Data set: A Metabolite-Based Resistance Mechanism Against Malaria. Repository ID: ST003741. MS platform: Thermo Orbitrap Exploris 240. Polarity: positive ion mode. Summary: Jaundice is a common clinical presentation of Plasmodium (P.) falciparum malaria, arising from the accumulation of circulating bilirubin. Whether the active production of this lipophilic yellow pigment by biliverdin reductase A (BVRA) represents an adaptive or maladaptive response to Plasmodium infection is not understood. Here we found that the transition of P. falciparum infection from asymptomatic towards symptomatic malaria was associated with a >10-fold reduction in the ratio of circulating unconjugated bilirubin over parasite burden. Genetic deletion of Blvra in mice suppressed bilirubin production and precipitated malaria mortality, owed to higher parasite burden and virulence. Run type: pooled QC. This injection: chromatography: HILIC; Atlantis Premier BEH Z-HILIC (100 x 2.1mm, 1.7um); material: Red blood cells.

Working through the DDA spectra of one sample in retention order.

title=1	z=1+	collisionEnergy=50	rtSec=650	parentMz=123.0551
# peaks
123.055	1.000 [precursor]
96.045	0.057 [C5H6NO+ (loss of HCN)]
80.050	0.201 [C5H6N+ (loss of HNCO)]
76.094	0.119
48.061	0.042
//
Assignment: C6H7N2O+; most likely C6H6N2O as [M+H]+. No structure assigned.
Candidates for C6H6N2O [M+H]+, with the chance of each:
- Nicotinamide, NC(=O)c1cccnc1: 0.30
- Isonicotinamide, NC(=O)c1ccncc1: 0.30
- 4H-pyrrolo[1,2-e][1,2,5]oxadiazine, C1=NOc2cccn2C1: 0.03
- none of these: 0.37

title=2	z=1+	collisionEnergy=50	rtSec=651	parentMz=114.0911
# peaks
114.091	0.235 [precursor]
97.883	0.041
86.072	0.134
86.060	0.057 [C4H8NO+ (loss of C2H4)]
72.081	0.195 [C4H10N+ (loss of C2H2O)]
58.065	0.054 [C3H8N+ (loss of C3H4O)]
50.022	0.040
44.049	1.000 [C2H6N+ (loss of C4H6O)]
43.018	0.061 [C2H3O+ (loss of C4H9N)]
//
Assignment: The ion is C6H12NO+.

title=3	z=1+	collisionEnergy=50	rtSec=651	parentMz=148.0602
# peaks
148.059	0.049 [precursor]
130.050	0.140 [C5H8NO3+ (loss of H2O)]
105.033	0.041
102.055	0.244 [C4H8NO2+ (loss of CH2O2)]
84.044	1.000 [C4H6NO+ (loss of CH2O2 + H2O)]
56.050	0.095 [C3H6N+ (loss of C2H4O4)]
//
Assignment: glutamic acid, NC(CCC(=O)O)C(=O)O; C5H9NO4, [M+H]+. No standard was run. Class: Carboxylic acids and derivatives.
Candidates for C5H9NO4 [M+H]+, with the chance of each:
- glutamic acid, NC(CCC(=O)O)C(=O)O: 0.93
- none of these: 0.07

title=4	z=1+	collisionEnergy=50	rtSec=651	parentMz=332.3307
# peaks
332.331	0.832 [precursor]
240.269	0.283 [C16H34N+ (loss of C7H8)]
91.054	1.000 [C7H7+]
58.065	0.361 [C3H8N+]
//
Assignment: The ion is C23H42N+. Class: Benzene and substituted derivatives.

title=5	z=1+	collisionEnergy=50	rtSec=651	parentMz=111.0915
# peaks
111.092	1.000 [precursor]
88.054	0.006
70.065	0.220 [C4H8N+ (loss of C2H3N)]
42.034	0.015 [C2H4N+ (loss of C4H7N)]
//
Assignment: The ion is C6H11N2+.

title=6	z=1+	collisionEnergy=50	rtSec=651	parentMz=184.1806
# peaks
139.123	0.330 [C8H15N2+ (loss of C2H7N)]
113.107	0.807 [C6H13N2+ (loss of C4H9N)]
98.096	0.427 [C6H12N+ (loss of C4H10N2)]
86.097	0.462 [C5H12N+ (loss of C5H10N2)]
72.081	1.000 [C4H10N+]
//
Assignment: C10H22N3+; most likely C10H21N3 as [M+H]+. No structure assigned.

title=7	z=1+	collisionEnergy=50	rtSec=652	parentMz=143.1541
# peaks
100.112	1.000 [C6H14N+ (loss of C2H5N)]
94.923	0.156
72.081	0.566 [C4H10N+ (loss of C4H9N)]
44.050	0.120 [C2H6N+ (loss of C6H13N)]
//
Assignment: The ion is C8H19N2+.

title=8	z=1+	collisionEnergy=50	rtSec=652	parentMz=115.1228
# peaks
115.123	0.101 [precursor]
98.096	0.038
87.092	0.035
72.081	1.000 [C4H10N+ (loss of C2H5N)]
70.065	0.042 [C4H8N+ (loss of C2H7N)]
55.054	0.195 [C4H7+ (loss of C2H8N2)]
44.050	0.052 [C2H6N+ (loss of C4H9N)]
//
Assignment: C6H15N2+; most likely C6H14N2 as [M+H]+. No structure assigned.
Candidates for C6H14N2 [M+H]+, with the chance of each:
- 2,4,5-trimethylimidazolidine, CC1NC(C)C(C)N1: 0.05
- 2-methyl-1,3-diazepane, CC1NCCCCN1: 0.04
- N'-ethenylbutane-1,4-diamine, C=CNCCCCN: 0.04
- 2-(aziridin-1-yl)-2-methylpropan-1-amine, CC(C)(CN)N1CC1: 0.03
- none of these: 0.84
